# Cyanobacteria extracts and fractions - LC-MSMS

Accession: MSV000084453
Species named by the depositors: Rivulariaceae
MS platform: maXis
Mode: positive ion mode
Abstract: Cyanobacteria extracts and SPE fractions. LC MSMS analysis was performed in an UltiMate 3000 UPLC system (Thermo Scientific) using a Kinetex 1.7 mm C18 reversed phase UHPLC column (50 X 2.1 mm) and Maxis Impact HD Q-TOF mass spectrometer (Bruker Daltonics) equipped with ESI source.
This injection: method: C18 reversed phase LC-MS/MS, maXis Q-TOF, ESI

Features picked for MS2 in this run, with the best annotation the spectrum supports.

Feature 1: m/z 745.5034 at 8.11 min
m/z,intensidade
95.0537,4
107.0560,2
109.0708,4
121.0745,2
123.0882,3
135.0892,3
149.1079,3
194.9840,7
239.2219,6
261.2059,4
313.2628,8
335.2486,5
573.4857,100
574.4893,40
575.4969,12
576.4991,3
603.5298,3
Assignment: Ion formula probably C40H74O10P+.
Peak assignments: m/z 573.4857 C37H65O4+

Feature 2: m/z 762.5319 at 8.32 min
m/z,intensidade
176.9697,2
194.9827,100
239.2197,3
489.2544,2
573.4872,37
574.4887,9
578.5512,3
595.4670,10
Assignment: [M+NH4]+ of PG 34:3, C40H73O10P (rule-based lipid annotation).
Peak assignments: m/z 573.4872 C37H65O4+

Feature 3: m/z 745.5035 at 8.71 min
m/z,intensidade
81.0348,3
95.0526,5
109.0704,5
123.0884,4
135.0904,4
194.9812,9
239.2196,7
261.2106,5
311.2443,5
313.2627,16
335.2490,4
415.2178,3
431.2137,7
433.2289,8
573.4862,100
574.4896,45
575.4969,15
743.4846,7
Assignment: Ion formula probably C40H74O10P+.
Peak assignments: m/z 573.4862 C37H65O4+

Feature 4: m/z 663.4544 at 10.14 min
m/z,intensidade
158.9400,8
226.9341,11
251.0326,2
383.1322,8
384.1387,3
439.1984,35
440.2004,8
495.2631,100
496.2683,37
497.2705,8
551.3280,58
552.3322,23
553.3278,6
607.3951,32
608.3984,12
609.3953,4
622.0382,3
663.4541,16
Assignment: Tris(2,4-di-tert-butylphenyl)phosphate, C42H63O4P, [M+H]+, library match (level 2). SMILES CC(C)(C)c1ccc(OP(=O)(Oc2ccc(C(C)(C)C)cc2C(C)(C)C)Oc2ccc(C(C)(C)C)cc2C(C)(C)C)c(C(C)(C)C)c1.
Peak assignments: m/z 495.2631 C30H40O4P+ | m/z 551.3280 C34H48O4P+ | m/z 607.3951 C38H56O4P+ (loss of C4H8) | m/z 663.4541 precursor
